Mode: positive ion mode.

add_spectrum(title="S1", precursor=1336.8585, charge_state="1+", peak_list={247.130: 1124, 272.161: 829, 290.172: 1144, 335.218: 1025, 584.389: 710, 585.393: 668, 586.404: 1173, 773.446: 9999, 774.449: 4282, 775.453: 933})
No confident match or formula. Retention 8.5 min.

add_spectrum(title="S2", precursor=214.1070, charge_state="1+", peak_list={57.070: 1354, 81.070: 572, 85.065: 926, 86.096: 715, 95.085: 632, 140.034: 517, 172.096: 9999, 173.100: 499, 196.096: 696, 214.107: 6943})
Composition C10H16NO4+; not identified further. Retention 8.5 min.

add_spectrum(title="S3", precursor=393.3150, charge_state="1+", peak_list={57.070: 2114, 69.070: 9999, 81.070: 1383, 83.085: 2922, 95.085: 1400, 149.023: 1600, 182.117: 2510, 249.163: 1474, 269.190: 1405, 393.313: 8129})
Composition C28H41O+; not identified further. Class: Steroids and steroid derivatives. Retention 8.5 min.

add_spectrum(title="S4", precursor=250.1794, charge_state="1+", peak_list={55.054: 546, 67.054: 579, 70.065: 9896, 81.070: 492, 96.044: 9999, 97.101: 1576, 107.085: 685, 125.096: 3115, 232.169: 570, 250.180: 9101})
Composition C15H24NO2+; not identified further. Retention 8.5 min.

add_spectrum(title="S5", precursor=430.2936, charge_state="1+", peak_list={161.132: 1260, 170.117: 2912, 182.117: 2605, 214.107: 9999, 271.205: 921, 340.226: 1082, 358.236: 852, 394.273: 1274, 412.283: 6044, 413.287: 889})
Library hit: CCC(C)c1c(O)c(C(=O)C2C3C(C)CC(C)CC3C=CC2C2(C)OC2C)c(O)n1C; C26H39NO4; [M+H]+. Retention 8.5 min.

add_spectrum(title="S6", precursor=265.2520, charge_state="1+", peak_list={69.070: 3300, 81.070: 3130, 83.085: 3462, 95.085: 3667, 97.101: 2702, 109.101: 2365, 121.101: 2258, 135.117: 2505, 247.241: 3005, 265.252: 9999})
Composition C18H33O+; not identified further. Retention 8.6 min.

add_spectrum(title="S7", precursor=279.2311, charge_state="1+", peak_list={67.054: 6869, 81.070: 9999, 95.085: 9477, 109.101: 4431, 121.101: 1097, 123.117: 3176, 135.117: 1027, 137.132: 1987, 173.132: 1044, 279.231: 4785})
Composition C18H31O2+; not identified further. Class: Fatty Acyls. Retention 8.6 min.

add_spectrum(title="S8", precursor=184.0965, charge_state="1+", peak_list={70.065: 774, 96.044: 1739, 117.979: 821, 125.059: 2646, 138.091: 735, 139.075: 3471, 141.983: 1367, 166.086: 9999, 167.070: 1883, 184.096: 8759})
C9H14NO3+; most likely C9H13NO3 as [M+H]+. No structure assigned. Retention 8.6 min.
Possible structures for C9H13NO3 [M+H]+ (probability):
16% 3-Aipta, CC(=O)C1=C(O)C(C(C)C)NC1=O
84% not listed

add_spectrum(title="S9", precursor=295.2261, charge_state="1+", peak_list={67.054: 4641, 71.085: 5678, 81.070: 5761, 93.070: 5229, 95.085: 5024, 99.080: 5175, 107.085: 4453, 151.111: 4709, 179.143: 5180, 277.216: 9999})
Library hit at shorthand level: FA 18:3;O | C18H30O3 | [M+H]+. The places of the oxygens and of any double bond are not determined. Retention 8.6 min.

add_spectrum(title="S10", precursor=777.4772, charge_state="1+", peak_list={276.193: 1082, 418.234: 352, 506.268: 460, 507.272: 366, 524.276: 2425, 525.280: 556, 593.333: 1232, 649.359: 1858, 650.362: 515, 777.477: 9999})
Unassigned. Retention 8.6 min.

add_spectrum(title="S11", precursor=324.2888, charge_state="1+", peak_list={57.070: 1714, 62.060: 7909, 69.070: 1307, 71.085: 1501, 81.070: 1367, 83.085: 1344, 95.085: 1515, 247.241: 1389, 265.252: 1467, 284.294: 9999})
Level 3: NAE 18:2 | C20H37NO2 | [M+H]+. The chain is known only by its carbons and double bonds. Retention 8.6 min.

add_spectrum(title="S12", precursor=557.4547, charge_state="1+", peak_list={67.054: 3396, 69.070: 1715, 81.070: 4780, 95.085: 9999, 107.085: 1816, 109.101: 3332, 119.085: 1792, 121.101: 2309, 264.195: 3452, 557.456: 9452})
Composition C36H61O4+; not identified further. Retention 8.6 min.

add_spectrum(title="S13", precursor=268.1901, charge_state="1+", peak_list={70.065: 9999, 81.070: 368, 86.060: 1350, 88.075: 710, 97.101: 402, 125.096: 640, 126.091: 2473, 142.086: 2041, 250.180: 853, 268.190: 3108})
Composition C15H26NO3+; not identified further. Retention 8.7 min.

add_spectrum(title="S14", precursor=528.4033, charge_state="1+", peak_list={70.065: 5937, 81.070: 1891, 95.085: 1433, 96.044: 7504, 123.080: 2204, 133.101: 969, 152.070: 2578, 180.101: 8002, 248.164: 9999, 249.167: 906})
Composition C33H54NO4+; not identified further. Retention 8.7 min.

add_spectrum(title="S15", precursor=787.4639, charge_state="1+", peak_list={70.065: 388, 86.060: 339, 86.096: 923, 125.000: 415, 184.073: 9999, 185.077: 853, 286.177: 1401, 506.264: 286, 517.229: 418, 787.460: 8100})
Unassigned. Retention 8.7 min.

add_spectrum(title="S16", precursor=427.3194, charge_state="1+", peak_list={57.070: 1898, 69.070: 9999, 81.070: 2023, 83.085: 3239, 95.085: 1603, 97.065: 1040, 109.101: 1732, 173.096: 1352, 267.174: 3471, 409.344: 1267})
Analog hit: Ergosterol peroxide | CC(C)C(C)C=CC(C)C1CCC2C1(C)CCC1C23C=CC2(CC(O)CCC12C)OO3 | [M+H]+ | delta -2.0157 | -H2. Likely C28H42O3, observed as [M+H]+. The scaffold is a hypothesis. Retention 8.7 min.

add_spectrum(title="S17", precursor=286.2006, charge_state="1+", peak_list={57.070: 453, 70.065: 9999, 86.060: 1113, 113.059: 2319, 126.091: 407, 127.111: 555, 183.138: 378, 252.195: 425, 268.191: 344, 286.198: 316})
Composition C15H28NO4+; not identified further. Retention 8.7 min.

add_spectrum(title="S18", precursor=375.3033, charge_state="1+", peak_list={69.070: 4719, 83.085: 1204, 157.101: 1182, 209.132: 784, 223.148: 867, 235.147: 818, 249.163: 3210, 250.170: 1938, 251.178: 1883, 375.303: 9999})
Composition C28H39+; not identified further. Retention 8.7 min.

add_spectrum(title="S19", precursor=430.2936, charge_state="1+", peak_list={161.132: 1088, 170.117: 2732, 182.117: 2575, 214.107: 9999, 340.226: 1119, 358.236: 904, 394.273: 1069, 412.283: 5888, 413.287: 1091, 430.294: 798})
[M+H]+ of C26H39NO4; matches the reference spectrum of CCC(C)c1c(O)c(C(=O)C2C3C(C)CC(C)CC3C=CC2C2(C)OC2C)c(O)n1C. Stereochemistry is not determined. Retention 8.7 min.

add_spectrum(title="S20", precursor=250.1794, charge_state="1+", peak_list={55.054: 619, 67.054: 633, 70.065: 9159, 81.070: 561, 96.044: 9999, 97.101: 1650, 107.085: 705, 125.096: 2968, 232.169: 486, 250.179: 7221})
Composition C15H24NO2+; not identified further. Retention 8.7 min.

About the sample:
Source given for the study: Alternaria
MS platform: Q Exactive
Preparation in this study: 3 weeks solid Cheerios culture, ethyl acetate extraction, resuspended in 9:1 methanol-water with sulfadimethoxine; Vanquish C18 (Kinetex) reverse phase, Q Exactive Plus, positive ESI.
Time: 3 weeks
Extract: ethyl acetate
Method: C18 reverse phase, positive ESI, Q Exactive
Material: fungal culture extract
Dataset: Chemical and Genetic Fungal Diversity
